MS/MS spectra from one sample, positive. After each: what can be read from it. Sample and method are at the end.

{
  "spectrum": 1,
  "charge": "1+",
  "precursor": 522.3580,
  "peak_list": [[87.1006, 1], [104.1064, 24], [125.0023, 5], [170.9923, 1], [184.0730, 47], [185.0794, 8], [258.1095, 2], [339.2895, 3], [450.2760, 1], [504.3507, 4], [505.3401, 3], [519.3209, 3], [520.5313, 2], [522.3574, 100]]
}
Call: lysophosphatidylcholine; LPC 18:1; C26H52NO7P; [M+H]+. It comes off at 383 s.
Peak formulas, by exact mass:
- 522.3574: precursor
- 339.2895: C21H39O3+
- 258.1095: C8H21NO6P+
- 185.0794: C9H13O4+
- 184.0730: C5H15NO4P+
- 104.1064: C5H14NO+

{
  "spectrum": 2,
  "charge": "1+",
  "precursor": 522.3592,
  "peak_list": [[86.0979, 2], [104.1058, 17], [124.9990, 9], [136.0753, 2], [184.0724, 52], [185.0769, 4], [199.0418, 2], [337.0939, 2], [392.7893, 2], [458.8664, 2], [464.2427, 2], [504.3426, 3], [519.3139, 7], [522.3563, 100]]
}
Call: Lipid: LPC 18:1 (C26H52NO7P, [M+H]+). The chain is known only by its carbons and double bonds. It comes off at 384 s.
Peak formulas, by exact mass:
- 522.3563: precursor
- 504.3426: C26H51NO6P+ loss of H2O
- 184.0724: C5H15NO4P+
- 124.9990: C2H6O4P+
- 104.1058: C5H14NO+
- 86.0979: C5H12N+

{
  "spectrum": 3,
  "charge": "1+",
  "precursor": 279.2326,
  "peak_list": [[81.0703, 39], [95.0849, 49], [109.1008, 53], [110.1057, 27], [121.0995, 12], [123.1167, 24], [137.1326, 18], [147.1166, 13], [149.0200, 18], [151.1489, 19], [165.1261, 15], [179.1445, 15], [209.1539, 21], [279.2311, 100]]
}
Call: The ion is C18H31O2+. It comes off at 406 s.
Peak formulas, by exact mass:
- 279.2311: precursor
- 209.1539: C13H21O2+ loss of C5H10
- 179.1445: C12H19O+
- 165.1261: C11H17O+
- 151.1489: C11H19+
- 147.1166: C11H15+
- 137.1326: C10H17+
- 123.1167: C9H15+
- 109.1008: C8H13+
- 95.0849: C7H11+
- 81.0703: C6H9+

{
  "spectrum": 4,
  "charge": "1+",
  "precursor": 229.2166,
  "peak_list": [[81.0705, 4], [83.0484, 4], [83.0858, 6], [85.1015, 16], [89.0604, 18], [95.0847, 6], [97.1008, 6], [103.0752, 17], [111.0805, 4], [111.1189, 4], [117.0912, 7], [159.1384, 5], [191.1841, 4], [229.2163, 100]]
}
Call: The ion is C14H29O2+. Class: Fatty Acyls. It comes off at 410 s.
Peak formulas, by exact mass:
- 229.2163: precursor
- 159.1384: C9H19O2+ loss of C5H10
- 117.0912: C6H13O2+
- 111.0805: C7H11O+
- 103.0752: C5H11O2+
- 97.1008: C7H13+
- 95.0847: C7H11+
- 85.1015: C6H13+
- 83.0858: C6H11+
- 83.0484: C5H7O+
- 81.0705: C6H9+

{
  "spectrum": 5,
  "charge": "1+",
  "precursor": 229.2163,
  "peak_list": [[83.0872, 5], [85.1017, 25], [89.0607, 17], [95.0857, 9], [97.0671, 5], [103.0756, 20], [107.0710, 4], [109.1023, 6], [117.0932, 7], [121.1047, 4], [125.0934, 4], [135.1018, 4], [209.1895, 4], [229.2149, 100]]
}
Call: The ion is C14H29O2+. Class: Fatty Acyls. It comes off at 411 s.
Peak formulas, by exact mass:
- 229.2149: precursor
- 109.1023: C8H13+
- 103.0756: C5H11O2+
- 95.0857: C7H11+
- 85.1017: C6H13+
Chance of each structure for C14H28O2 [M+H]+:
- 0.11 Ethyl dodecanoate, CCCCCCCCCCCC(=O)OCC
- 0.07 Methyl tridecanoate, CCCCCCCCCCCCC(=O)OC
- 0.06 7,11-dimethyldodecanoic acid, CC(C)CCCC(C)CCCCCC(=O)O
- 0.76 something else

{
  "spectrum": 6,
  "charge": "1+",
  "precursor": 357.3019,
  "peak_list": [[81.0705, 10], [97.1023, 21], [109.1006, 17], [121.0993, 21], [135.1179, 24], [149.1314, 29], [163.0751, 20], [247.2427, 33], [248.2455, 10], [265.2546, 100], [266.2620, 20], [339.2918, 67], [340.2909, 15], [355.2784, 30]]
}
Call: The ion is C21H41O4+. It comes off at 424 s.
Peak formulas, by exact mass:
- 339.2918: C21H39O3+ loss of H2O
- 265.2546: C18H33O+ loss of C3H8O3
- 247.2427: C18H31+
- 149.1314: C11H17+
- 135.1179: C10H15+
- 109.1006: C8H13+
- 97.1023: C7H13+
- 81.0705: C6H9+

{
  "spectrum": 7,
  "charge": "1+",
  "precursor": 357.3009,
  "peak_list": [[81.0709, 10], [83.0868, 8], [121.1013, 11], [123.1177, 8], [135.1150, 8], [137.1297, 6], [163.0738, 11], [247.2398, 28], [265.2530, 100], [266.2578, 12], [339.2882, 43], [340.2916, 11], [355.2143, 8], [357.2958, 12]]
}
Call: [M+H]+ of C21H40O4. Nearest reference: MG 18:1; the fit is partial. Compound class: monoacylglycerol. It comes off at 425 s.
Peak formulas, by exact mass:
- 357.2958: precursor
- 339.2882: C21H39O3+ loss of H2O
- 265.2530: C18H33O+ loss of C3H8O3
- 247.2398: C18H31+
- 123.1177: C9H15+
- 121.1013: C9H13+
- 83.0868: C6H11+
- 81.0709: C6H9+

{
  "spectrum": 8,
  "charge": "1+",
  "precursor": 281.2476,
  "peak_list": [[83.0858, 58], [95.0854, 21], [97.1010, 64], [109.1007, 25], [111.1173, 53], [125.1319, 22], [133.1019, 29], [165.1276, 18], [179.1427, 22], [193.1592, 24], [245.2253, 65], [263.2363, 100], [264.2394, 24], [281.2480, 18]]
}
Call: Likely formula C18H32O2 ([M+H]+, ion C18H33O2+). Class: Fatty Acyls. It comes off at 429 s.
Peak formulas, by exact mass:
- 281.2480: precursor
- 263.2363: C18H31O+ loss of H2O
- 245.2253: C18H29+ loss of 2 H2O
- 193.1592: C13H21O+ loss of C5H12O
- 179.1427: C12H19O+
- 165.1276: C11H17O+
- 133.1019: C10H13+
- 125.1319: C9H17+
- 111.1173: C8H15+
- 109.1007: C8H13+
- 97.1010: C7H13+
- 95.0854: C7H11+
- 83.0858: C6H11+

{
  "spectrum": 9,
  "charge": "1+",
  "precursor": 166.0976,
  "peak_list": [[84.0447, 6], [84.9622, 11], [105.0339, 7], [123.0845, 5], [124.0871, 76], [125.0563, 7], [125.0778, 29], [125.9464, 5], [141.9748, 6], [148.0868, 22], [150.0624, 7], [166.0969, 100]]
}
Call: Likely formula C8H11N3O ([M+H]+, ion C8H12N3O+). It comes off at 436 s.
Peak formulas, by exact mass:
- 166.0969: precursor
- 148.0868: C8H10N3+ loss of H2O
- 124.0871: C6H10N3+ loss of C2H2O
- 105.0339: C7H5O+ loss of CH7N3
- 84.0447: C4H6NO+ loss of C4H6N2
Chance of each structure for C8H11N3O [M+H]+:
- 0.35 N-(4,6-dimethylpyrimidin-2-yl)acetamide, CC(=O)Nc1nc(C)cc(C)n1
- 0.05 N-(2,4-diaminophenyl)acetamide, CC(=O)Nc1ccc(N)cc1N
- 0.60 something else

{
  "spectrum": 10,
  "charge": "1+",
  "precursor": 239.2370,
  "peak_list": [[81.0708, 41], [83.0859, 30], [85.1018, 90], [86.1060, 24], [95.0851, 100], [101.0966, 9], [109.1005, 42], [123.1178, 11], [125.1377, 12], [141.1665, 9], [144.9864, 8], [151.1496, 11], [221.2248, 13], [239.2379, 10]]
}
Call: The ion is C16H31O+. Class: Fatty Acyls. It comes off at 447 s.
Peak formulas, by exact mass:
- 239.2379: precursor
- 221.2248: C16H29+ loss of H2O
- 123.1178: C9H15+
- 109.1005: C8H13+
- 101.0966: C6H13O+
- 95.0851: C7H11+
- 85.1018: C6H13+
- 83.0859: C6H11+
- 81.0708: C6H9+

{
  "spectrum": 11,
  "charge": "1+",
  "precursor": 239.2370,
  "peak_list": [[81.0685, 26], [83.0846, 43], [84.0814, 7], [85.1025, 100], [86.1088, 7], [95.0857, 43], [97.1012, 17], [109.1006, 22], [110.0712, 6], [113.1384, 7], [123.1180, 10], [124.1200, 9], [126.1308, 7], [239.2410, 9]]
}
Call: The ion is C16H31O+. Class: Fatty Acyls. It comes off at 448 s.
Peak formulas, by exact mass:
- 123.1180: C9H15+
- 109.1006: C8H13+
- 97.1012: C7H13+
- 95.0857: C7H11+
- 85.1025: C6H13+
- 83.0846: C6H11+
- 81.0685: C6H9+

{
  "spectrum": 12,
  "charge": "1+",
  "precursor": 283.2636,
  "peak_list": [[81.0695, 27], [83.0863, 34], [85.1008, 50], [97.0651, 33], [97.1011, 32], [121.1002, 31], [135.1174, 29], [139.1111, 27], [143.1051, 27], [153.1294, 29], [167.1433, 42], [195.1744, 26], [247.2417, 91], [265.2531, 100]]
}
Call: The ion is C18H35O2+. It comes off at 454 s.
Peak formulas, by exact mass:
- 265.2531: C18H33O+ loss of H2O
- 247.2417: C18H31+ loss of 2 H2O
- 195.1744: C13H23O+ loss of C5H12O
- 167.1433: C11H19O+
- 143.1051: C8H15O2+
- 139.1111: C9H15O+
- 135.1174: C10H15+
- 121.1002: C9H13+
- 97.1011: C7H13+
- 97.0651: C6H9O+
- 85.1008: C6H13+
- 83.0863: C6H11+
- 81.0695: C6H9+

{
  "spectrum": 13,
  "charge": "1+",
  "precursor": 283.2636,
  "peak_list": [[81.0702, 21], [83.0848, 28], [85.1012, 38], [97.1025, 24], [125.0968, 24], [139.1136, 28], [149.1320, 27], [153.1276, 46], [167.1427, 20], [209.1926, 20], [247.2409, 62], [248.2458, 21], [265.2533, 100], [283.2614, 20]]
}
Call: The ion is C18H35O2+. Class: Fatty Acyls. It comes off at 455 s.
Peak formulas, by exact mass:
- 283.2614: precursor
- 265.2533: C18H33O+ loss of H2O
- 247.2409: C18H31+ loss of 2 H2O
- 167.1427: C11H19O+
- 153.1276: C10H17O+
- 149.1320: C11H17+
- 125.0968: C8H13O+
- 97.1025: C7H13+
- 85.1012: C6H13+
- 83.0848: C6H11+
- 81.0702: C6H9+

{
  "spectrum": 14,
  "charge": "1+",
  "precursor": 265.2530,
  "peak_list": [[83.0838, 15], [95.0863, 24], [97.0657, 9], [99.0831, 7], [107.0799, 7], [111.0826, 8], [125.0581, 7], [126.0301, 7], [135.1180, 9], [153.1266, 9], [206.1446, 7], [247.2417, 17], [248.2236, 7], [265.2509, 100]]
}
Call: The ion is C18H33O+. Class: Fatty Acyls. It comes off at 455 s.
Peak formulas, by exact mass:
- 265.2509: precursor
- 247.2417: C18H31+ loss of H2O
- 153.1266: C10H17O+
- 135.1180: C10H15+
- 97.0657: C6H9O+
- 95.0863: C7H11+

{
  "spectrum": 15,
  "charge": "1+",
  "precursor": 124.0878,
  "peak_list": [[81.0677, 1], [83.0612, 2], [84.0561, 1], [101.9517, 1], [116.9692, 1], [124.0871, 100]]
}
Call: The ion is C6H10N3+. It comes off at 456 s.
Peak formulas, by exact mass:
- 124.0871: precursor
- 84.0561: C3H6N3+ loss of C3H4
- 83.0612: C4H7N2+ loss of C2H3N

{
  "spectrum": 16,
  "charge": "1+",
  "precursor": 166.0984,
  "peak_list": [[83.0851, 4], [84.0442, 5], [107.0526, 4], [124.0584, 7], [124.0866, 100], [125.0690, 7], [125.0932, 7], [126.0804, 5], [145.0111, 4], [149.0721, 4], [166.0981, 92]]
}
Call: Likely formula C8H11N3O ([M+H]+, ion C8H12N3O+). Class: Organonitrogen compounds. It comes off at 470 s.
Peak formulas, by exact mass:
- 166.0981: precursor
- 149.0721: C8H9N2O+ loss of NH3
- 124.0866: C6H10N3+ loss of C2H2O
- 84.0442: C4H6NO+ loss of C4H6N2
- 83.0851: C6H11+ loss of C2HN3O
Chance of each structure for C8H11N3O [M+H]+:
- 0.05 N-(4,6-dimethylpyrimidin-2-yl)acetamide, CC(=O)Nc1nc(C)cc(C)n1
- 0.05 N-(2,5-dimethylpyrimidin-4-yl)acetamide, CC(=O)Nc1nc(C)ncc1C (in silico)
- 0.90 something else

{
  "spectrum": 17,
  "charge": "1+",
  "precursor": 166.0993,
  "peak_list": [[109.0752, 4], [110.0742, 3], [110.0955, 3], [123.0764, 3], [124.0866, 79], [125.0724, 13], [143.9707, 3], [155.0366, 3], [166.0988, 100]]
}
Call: Likely formula C8H11N3O ([M+H]+, ion C8H12N3O+). Class: Organonitrogen compounds. It comes off at 485 s.
Peak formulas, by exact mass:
- 166.0988: precursor
- 125.0724: C6H9N2O+ loss of C2H3N
- 124.0866: C6H10N3+ loss of C2H2O
- 109.0752: C6H9N2+ loss of C2H3NO
Chance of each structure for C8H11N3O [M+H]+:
- 0.05 N-(4,6-dimethylpyrimidin-2-yl)acetamide, CC(=O)Nc1nc(C)cc(C)n1
- 0.05 N-(2,5-dimethylpyrimidin-4-yl)acetamide, CC(=O)Nc1nc(C)ncc1C (in silico)
- 0.90 something else

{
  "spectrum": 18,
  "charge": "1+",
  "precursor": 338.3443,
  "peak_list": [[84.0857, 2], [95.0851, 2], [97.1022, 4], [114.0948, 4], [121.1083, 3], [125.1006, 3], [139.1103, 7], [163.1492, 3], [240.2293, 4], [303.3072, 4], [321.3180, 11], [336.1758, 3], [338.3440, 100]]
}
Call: Best ion formula, uncertain: C22H44NO+. It comes off at 496 s.
Peak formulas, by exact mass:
- 338.3440: precursor
- 321.3180: C22H41O+ loss of NH3
- 303.3072: C22H39+ loss of H2O + NH3
- 163.1492: C12H19+
- 139.1103: C9H15O+
- 97.1022: C7H13+
- 95.0851: C7H11+

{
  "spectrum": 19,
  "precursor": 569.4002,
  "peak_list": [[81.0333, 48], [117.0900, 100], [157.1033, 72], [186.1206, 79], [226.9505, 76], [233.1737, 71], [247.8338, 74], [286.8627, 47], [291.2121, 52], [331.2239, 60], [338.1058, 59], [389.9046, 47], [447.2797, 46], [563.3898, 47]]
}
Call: No annotation. It comes off at 518 s.

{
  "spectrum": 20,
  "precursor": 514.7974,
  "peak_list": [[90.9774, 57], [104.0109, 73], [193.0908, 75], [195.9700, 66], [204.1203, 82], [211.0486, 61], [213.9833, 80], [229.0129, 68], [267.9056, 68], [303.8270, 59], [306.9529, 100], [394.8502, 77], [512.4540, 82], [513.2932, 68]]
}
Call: Unknown. It comes off at 521 s.

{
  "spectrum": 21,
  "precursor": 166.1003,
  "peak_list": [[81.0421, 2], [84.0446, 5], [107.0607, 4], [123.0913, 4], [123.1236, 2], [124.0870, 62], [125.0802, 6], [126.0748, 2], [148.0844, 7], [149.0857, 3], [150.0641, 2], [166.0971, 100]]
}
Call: No confident match or formula. It comes off at 529 s.

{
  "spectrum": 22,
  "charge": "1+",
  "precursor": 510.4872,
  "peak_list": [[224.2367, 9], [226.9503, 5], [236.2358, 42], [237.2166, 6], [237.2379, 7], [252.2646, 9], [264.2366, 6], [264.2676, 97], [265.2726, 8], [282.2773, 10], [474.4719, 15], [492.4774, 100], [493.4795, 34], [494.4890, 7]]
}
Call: [M+H]+ of Cer 32:1;O2, C32H63NO3 (rule-based lipid annotation). It comes off at 552 s.
Peak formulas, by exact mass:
- 492.4774: C32H62NO2+ loss of H2O
- 282.2773: C18H36NO+
- 264.2676: C18H34N+
- 236.2358: C16H30N+
- 224.2367: C15H30N+

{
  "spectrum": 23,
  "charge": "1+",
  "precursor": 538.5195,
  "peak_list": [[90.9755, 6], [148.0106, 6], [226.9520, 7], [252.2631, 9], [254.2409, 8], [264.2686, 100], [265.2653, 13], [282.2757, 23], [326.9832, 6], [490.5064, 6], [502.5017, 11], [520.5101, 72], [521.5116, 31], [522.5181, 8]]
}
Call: Fragments are those of a ceramide. Mass fits Cer 18:1;O2/16:0, C34H67NO3, as [M+H]+. Double-bond positions are not determined. It comes off at 584 s.
Peak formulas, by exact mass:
- 520.5101: C34H66NO2+ loss of H2O
- 502.5017: C34H64NO+ loss of 2 H2O
- 264.2686: C18H34N+

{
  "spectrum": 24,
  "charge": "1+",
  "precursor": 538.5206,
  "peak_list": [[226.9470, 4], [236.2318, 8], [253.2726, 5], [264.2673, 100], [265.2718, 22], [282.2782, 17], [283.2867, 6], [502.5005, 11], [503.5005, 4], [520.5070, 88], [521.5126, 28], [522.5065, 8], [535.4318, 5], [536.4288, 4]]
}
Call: ceramide; Cer 18:1;O2/16:0; C34H67NO3; [M+H]+. It comes off at 584 s.
Peak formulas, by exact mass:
- 520.5070: C34H66NO2+ loss of H2O
- 502.5005: C34H64NO+ loss of 2 H2O
- 282.2782: C18H36NO+
- 264.2673: C18H34N+

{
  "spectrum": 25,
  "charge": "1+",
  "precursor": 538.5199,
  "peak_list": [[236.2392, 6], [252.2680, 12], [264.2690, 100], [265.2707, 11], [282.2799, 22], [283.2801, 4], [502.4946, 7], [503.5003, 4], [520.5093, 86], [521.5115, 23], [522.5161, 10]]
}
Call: Head-group and chain ions give ceramide: Cer 18:1;O2/16:0, C34H67NO3, [M+H]+. It comes off at 585 s.
Peak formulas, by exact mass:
- 520.5093: C34H66NO2+ loss of H2O
- 502.4946: C34H64NO+ loss of 2 H2O
- 282.2799: C18H36NO+
- 264.2690: C18H34N+
- 252.2680: C17H34N+
- 236.2392: C16H30N+

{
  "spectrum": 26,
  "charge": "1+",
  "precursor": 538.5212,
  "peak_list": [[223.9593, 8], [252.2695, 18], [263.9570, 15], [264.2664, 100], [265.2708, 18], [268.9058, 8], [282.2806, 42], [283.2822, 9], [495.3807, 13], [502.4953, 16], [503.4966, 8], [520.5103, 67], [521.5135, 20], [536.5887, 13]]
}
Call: [M+H]+ of Cer 18:1;O2/16:0, C34H67NO3 (rule-based lipid annotation). It comes off at 587 s.
Peak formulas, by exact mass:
- 520.5103: C34H66NO2+ loss of H2O
- 502.4953: C34H64NO+ loss of 2 H2O
- 282.2806: C18H36NO+
- 264.2664: C18H34N+
- 252.2695: C17H34N+

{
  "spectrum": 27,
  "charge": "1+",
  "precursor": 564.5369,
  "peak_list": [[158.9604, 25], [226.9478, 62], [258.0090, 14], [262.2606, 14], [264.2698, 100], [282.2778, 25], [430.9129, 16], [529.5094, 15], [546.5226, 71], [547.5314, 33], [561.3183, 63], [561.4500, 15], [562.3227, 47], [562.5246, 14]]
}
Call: Level 3: Cer 18:1;O2/18:1 | C36H69NO3 | [M+H]+. It comes off at 588 s.
Peak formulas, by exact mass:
- 546.5226: C36H68NO2+ loss of H2O
- 282.2778: C18H36NO+
- 264.2698: C18H34N+

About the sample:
Species: Homo sapiens
Acquired on: impact
Preparation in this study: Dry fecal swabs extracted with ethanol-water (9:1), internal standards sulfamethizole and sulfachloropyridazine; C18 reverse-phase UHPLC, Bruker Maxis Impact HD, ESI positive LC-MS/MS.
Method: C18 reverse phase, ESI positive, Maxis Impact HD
Extract: ethanol-water (9:1)
Material: feces
Clinical group: healthy
Time: day 6
Data set: Malawi Legume Study
Keywords: Stool, metabolomics
MassIVE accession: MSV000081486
